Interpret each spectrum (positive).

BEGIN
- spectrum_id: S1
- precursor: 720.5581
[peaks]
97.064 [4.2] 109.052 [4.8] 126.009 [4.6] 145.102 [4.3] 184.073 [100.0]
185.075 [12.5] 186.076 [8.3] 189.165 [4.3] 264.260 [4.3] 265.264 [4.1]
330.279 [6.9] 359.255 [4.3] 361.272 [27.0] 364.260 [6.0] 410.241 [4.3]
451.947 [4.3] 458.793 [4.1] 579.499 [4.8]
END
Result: Not annotated. Eluted at 13.5 min.

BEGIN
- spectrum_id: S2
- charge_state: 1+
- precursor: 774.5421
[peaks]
131.084 [13.9][C10H11+] 161.139 [15.5] 171.116 [13.9][C13H15+] 184.072 [65.5][C5H15NO4P+] 187.144 [12.0]
291.819 [10.3] 292.302 [18.4] 385.271 [100.0] 386.278 [32.3][C21H41NO3P+] 390.273 [13.9][C20H41NO4P+]
391.274 [12.5] 633.520 [11.1] 634.533 [11.8] 634.585 [10.0][C44H76NO+ (CHO6P lost)] 635.537 [23.1][C43H71O3+ (C2H6NO4P lost)]
730.484 [10.4][C42H69NO7P+ (C3H8 lost)] 772.271 [10.0] 772.611 [9.6]
END
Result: The ion is C45H77NO7P+. Likely class: Glycerophospholipids. Eluted at 13.3 min.

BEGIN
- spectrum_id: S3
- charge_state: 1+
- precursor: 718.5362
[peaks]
108.959 [4.9] 123.117 [9.4][C9H15+] 175.064 [5.3] 184.072 [100.0][C5H15NO4P+] 185.074 [12.7]
239.230 [8.7] 252.271 [5.7] 265.249 [9.6][C18H33O+] 285.940 [5.6] 313.276 [8.2]
341.310 [5.4] 400.926 [6.6] 509.288 [5.4] 575.500 [6.0][C37H67O4+ (C2H10NO4P lost)] 577.515 [47.7][C37H69O4+ (C2H8NO4P lost)]
578.521 [30.0][C33H73NO4P+ (C6H4O4 lost)] 579.576 [5.1] 716.138 [5.4]
END
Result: The ion is C39H77NO8P+. Likely class: Glycerophospholipids. Eluted at 13.6 min.

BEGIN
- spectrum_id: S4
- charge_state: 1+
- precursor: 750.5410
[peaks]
97.101 [20.7][C7H13+] 135.115 [24.6][C10H15+] 143.085 [19.1][C11H11+] 184.071 [57.4] 201.161 [19.1]
279.264 [29.1] 280.273 [41.8] 361.273 [39.4][C23H37O3+] 362.280 [32.5] 364.259 [39.9]
385.276 [100.0] 386.277 [25.5] 387.288 [83.5][C25H39O3+] 388.290 [24.9] 390.281 [29.0]
571.464 [18.9] 610.521 [33.0] 611.533 [46.2]
END
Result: The ion is C43H77NO7P+. Likely class: Glycerophospholipids. Eluted at 13.4 min.

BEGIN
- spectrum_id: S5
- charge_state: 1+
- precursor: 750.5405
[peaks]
109.099 [18.2] 117.070 [16.2][C9H9+] 184.072 [40.4][C5H15NO4P+] 185.077 [15.0] 203.176 [17.2]
266.285 [14.4][C18H36N+] 292.296 [13.9] 361.275 [100.0][C23H37O3+] 362.275 [36.2] 364.259 [18.8][C18H39NO4P+]
385.272 [32.9] 386.276 [16.4] 387.285 [35.0][C25H39O3+] 388.292 [18.0] 390.276 [24.6]
609.525 [28.8][C41H69O3+ (C2H8NO4P lost)] 611.531 [34.6] 612.533 [18.5][C40H70NO3+ (C3H7O4P lost)]
END
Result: The ion is C43H77NO7P+. Likely class: Glycerophospholipids. Eluted at 13.4 min.

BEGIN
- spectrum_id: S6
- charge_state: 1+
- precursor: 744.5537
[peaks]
95.087 [8.4] 109.097 [5.7] 146.002 [4.6] 177.161 [5.6] 184.073 [100.0][C5H15NO4P+]
185.076 [7.3] 210.193 [4.7] 266.273 [4.6] 352.810 [5.3] 386.272 [4.6]
574.036 [4.6] 600.522 [5.0] 601.514 [9.5] 602.515 [9.2][C38H68NO4+ (C3H11O4P lost)] 603.537 [33.2][C39H71O4+ (C2H8NO4P lost)]
604.538 [16.1] 605.539 [6.2] 741.166 [6.4]
END
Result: The ion is C41H79NO8P+. Likely class: Glycerophospholipids. Eluted at 13.6 min.

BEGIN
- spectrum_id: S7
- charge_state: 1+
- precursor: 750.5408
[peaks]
119.085 [19.0][C9H11+] 147.120 [17.0] 184.072 [43.5][C5H15NO4P+] 203.181 [20.0] 266.283 [21.4][C18H36N+]
279.266 [30.6][C19H35O+] 292.300 [17.8][C20H38N+] 361.273 [100.0][C23H37O3+] 362.276 [41.2] 364.258 [19.9][C18H39NO4P+]
385.270 [39.6] 386.276 [19.8] 387.289 [78.6][C25H39O3+] 390.276 [36.4] 391.281 [16.4]
609.518 [26.6] 611.535 [33.1][C41H71O3+ (C2H6NO4P lost)] 612.533 [16.4][C40H70NO3+ (C3H7O4P lost)]
END
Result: The ion is C43H77NO7P+. Likely class: Glycerophospholipids. Eluted at 13.4 min.

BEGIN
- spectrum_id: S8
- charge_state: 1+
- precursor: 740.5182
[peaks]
127.119 [8.1] 133.087 [8.2] 135.120 [9.7] 184.072 [56.8][C5H15NO4P+] 199.999 [7.8]
203.178 [18.4][C15H23+] 279.276 [8.1] 282.278 [10.4][C18H36NO+] 284.173 [8.4] 313.272 [42.5][C19H37O3+]
314.271 [20.9] 330.279 [26.5][C22H36NO+] 363.289 [8.2][C23H39O3+] 470.000 [8.0] 598.489 [8.1][C35H69NO4P+ (C6H6O4 lost)]
599.500 [100.0][C39H67O4+ (C2H8NO4P lost)] 600.507 [60.4][C35H71NO4P+ (C6H4O4 lost)] 601.507 [11.9]
END
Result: The ion is C41H75NO8P+. Likely class: Glycerophospholipids. Eluted at 13.2 min.

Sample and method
Source: Mus musculus
Mass spectrometer: maXis
Preparation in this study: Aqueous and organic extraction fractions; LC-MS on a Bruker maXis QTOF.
Run details: extract: aqueous
Data set: Mouse dataset
